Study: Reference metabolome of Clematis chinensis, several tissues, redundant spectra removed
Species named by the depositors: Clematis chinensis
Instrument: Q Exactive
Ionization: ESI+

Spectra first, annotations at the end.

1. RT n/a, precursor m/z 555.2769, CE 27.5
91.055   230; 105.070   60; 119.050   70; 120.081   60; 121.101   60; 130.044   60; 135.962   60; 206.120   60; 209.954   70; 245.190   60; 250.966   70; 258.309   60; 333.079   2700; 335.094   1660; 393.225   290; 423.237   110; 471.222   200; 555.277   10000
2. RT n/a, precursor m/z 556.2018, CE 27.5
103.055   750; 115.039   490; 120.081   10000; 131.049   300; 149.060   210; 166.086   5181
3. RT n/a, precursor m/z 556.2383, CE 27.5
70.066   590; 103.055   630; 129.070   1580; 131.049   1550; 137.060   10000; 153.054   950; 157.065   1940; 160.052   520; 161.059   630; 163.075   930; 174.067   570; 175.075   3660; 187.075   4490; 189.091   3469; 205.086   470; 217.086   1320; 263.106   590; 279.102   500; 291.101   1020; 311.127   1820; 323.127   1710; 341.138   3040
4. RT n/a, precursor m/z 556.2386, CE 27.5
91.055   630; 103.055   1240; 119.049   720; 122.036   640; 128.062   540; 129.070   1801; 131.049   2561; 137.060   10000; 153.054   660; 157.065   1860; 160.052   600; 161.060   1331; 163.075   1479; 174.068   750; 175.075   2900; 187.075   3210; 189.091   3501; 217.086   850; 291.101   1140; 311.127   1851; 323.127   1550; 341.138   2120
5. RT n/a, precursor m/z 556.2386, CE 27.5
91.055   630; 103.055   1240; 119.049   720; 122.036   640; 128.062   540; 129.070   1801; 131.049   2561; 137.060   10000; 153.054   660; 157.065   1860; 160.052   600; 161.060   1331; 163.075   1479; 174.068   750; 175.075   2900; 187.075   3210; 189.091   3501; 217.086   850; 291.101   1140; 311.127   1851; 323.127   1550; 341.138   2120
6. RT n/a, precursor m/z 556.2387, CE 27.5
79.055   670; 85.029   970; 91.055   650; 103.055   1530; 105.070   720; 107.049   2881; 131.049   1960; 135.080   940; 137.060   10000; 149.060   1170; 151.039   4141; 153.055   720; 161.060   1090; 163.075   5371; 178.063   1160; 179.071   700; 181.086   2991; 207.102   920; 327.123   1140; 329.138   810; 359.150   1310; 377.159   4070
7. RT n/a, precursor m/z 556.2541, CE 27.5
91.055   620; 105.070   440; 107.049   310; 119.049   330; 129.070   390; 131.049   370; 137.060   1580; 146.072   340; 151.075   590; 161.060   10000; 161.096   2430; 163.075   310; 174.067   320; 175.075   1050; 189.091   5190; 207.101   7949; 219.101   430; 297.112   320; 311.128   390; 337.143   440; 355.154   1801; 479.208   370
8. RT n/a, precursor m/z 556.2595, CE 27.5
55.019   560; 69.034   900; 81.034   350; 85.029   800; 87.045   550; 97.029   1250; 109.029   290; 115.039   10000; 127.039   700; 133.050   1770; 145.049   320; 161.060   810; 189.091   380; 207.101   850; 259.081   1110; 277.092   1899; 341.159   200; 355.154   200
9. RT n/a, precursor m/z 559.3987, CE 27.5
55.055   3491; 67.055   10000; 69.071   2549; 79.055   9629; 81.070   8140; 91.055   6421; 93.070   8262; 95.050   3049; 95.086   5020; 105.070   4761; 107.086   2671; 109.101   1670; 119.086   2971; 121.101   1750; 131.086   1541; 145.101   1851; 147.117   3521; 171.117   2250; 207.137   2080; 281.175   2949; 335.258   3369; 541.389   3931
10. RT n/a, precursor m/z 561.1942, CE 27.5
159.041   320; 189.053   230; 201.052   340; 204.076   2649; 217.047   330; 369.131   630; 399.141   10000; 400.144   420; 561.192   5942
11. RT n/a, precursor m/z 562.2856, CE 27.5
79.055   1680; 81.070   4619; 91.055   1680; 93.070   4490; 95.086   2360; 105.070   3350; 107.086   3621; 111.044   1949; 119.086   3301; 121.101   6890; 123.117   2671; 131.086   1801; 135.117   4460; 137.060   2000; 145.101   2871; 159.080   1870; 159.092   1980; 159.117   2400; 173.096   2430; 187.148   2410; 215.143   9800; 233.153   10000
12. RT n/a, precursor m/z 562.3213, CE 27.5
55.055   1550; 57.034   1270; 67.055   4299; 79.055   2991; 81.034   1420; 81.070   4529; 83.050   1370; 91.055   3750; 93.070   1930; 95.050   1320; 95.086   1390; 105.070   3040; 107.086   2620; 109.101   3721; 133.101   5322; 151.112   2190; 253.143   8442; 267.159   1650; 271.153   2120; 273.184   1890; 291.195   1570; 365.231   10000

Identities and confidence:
1 (555.2769): Likely formula C26H44O11 ([M+Na]+, ion C26H44NaO11+). Confidence 0.96.
Fragment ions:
  91.055 C7H7+
  333.079 C11H18NaO10+
  335.094 C11H20NaO10+
  393.225 C20H34NaO6+
  555.277 precursor
2 (556.2018): Ion formula probably C25H34NO13+. Confidence 0.78.
Fragment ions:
  103.055 C8H7+
  115.039 C5H7O3+
  120.081 C8H10N+
  166.086 C9H12NO2+
3 (556.2383): The ion is C26H38NO12+.
Fragment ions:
  103.055 C8H7+
  129.070 C10H9+
  131.049 C9H7O+
  137.060 C8H9O2+
  153.054 C8H9O3+
  157.065 C11H9O+
  161.059 C10H9O2+
  163.075 C10H11O2+
  175.075 C11H11O2+
  187.075 C12H11O2+
  189.091 C12H13O2+
  205.086 C12H13O3+
  217.086 C13H13O3+
  263.106 C18H15O2+
  279.102 C18H15O3+
  291.101 C19H15O3+
4 (556.2386): [M+NH4]+ of C26H34O12; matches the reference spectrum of COc1cc(C(O)C2COC(c3ccc(OC4OC(CO)C(O)C(O)C4O)c(OC)c3)C2CO)ccc1O. Alternative with the same formula: Olivil 4'-O-glucoside (COc1cc(C2OCC(O)(Cc3ccc(OC4OC(CO)C(O)C(O)C4O)c(OC)c3)C2CO)ccc1O).
Fragment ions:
  91.055 C7H7+
  103.055 C8H7+
  129.070 C10H9+
  131.049 C9H7O+
  137.060 C8H9O2+
  153.054 C8H9O3+
  157.065 C11H9O+
  161.060 C10H9O2+
  163.075 C10H11O2+
  175.075 C11H11O2+
  187.075 C12H11O2+
  189.091 C12H13O2+
  217.086 C13H13O3+
  291.101 C19H15O3+
5 (556.2386): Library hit: COc1cc(C(O)C2COC(c3ccc(OC4OC(CO)C(O)C(O)C4O)c(OC)c3)C2CO)ccc1O; C26H34O12; [M+NH4]+. Could also be Olivil 4'-O-glucoside (COc1cc(C2OCC(O)(Cc3ccc(OC4OC(CO)C(O)C(O)C4O)c(OC)c3)C2CO)ccc1O).
Fragment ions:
  91.055 C7H7+
  103.055 C8H7+
  129.070 C10H9+
  131.049 C9H7O+
  137.060 C8H9O2+
  153.054 C8H9O3+
  157.065 C11H9O+
  161.060 C10H9O2+
  163.075 C10H11O2+
  175.075 C11H11O2+
  187.075 C12H11O2+
  189.091 C12H13O2+
  217.086 C13H13O3+
  291.101 C19H15O3+
6 (556.2387): Likely formula C26H34O12 ([M+NH4]+, ion C26H38NO12+).
Fragment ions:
  79.055 C6H7+
  85.029 C4H5O2+
  91.055 C7H7+
  103.055 C8H7+
  105.070 C8H9+
  107.049 C7H7O+
  131.049 C9H7O+
  135.080 C9H11O+
  137.060 C8H9O2+
  149.060 C9H9O2+
  151.039 C8H7O3+
  153.055 C8H9O3+
  161.060 C10H9O2+
  163.075 C10H11O2+
  178.063 C10H10O3+•
  179.071 C10H11O3+
  181.086 C10H13O3+
  207.102 C12H15O3+
  329.138 C19H21O5+
  359.150 C20H23O6+
  377.159 C20H25O7+
Structure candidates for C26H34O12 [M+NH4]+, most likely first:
  COc1cc(CCCO)ccc1OC(CO)C(=O)c1ccc(OC2OC(CO)C(O)C(O)C2O)c(OC)c1 (in silico): 10%
  other: 90%
7 (556.2541): Likely formula C30H34O9 ([M+NH4]+, ion C30H38NO9+). Confidence 0.99.
Fragment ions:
  91.055 C7H7+
  105.070 C8H9+
  137.060 C8H9O2+
  151.075 C9H11O2+
  161.060 C10H9O2+
  161.096 C11H13O+
  175.075 C11H11O2+
  189.091 C12H13O2+
  207.101 C12H15O3+
  219.101 C13H15O3+
  337.143 C21H21O4+
  355.154 C21H23O5+
8 (556.2595): Likely formula C23H38O14 ([M+NH4]+, ion C23H42NO14+). Confidence 0.97.
Fragment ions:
  55.019 C3H3O+
  69.034 C4H5O+
  85.029 C4H5O2+
  87.045 C4H7O2+
  97.029 C5H5O2+
  115.039 C5H7O3+
  127.039 C6H7O3+
  133.050 C5H9O4+
  161.060 C10H9O2+
  207.101 C12H15O3+
  259.081 C11H15O7+
  277.092 C11H17O8+
9 (559.3987): Ion formula probably C34H55O6+. Confidence 0.81.
Fragment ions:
  55.055 C4H7+
  67.055 C5H7+
  69.071 C5H9+
  79.055 C6H7+
  81.070 C6H9+
  91.055 C7H7+
  93.070 C7H9+
  95.050 C6H7O+
  95.086 C7H11+
  105.070 C8H9+
  107.086 C8H11+
  109.101 C8H13+
  119.086 C9H11+
  121.101 C9H13+
  131.086 C10H11+
  145.101 C11H13+
  147.117 C11H15+
  171.117 C13H15+
  207.137 C13H19O2+
  281.175 C16H25O4+
  335.258 C21H35O3+
  541.389 C34H53O5+ loss of H2O
10 (561.1942): Likely formula C26H34O12 ([M+Na]+, ion C26H34NaO12+). Confidence 0.98.
Fragment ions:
  204.076 C10H13NaO3+•
  369.131 C19H22NaO6+
  399.141 C20H24NaO7+
  561.192 precursor
Structure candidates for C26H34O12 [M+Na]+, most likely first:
  COc1cc(CCCO)ccc1OC(CO)C(=O)c1ccc(OC2OC(CO)C(O)C(O)C2O)c(OC)c1 (in silico): 14%
  other: 86%
11 (562.2856): Likely formula C26H40O12 ([M+NH4]+, ion C26H44NO12+).
Fragment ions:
  79.055 C6H7+
  81.070 C6H9+
  91.055 C7H7+
  93.070 C7H9+
  95.086 C7H11+
  105.070 C8H9+
  107.086 C8H11+
  111.044 C6H7O2+
  119.086 C9H11+
  121.101 C9H13+
  123.117 C9H15+
  131.086 C10H11+
  135.117 C10H15+
  137.060 C8H9O2+
  145.101 C11H13+
  159.080 C11H11O+
  159.117 C12H15+
  173.096 C12H13O+
  187.148 C14H19+
  215.143 C15H19O+
  233.153 C15H21O2+
12 (562.3213): Likely formula C27H44O11 ([M+NH4]+, ion C27H48NO11+). Confidence 0.99.
Fragment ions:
  55.055 C4H7+
  57.034 C3H5O+
  67.055 C5H7+
  79.055 C6H7+
  81.034 C5H5O+
  81.070 C6H9+
  83.050 C5H7O+
  91.055 C7H7+
  93.070 C7H9+
  95.050 C6H7O+
  95.086 C7H11+
  105.070 C8H9+
  107.086 C8H11+
  109.101 C8H13+
  133.101 C10H13+
  151.112 C10H15O+
  253.143 C14H21O4+
  267.159 C15H23O4+
  271.153 C14H23O5+
  273.184 C18H25O2+
  291.195 C18H27O3+
  365.231 C21H33O5+
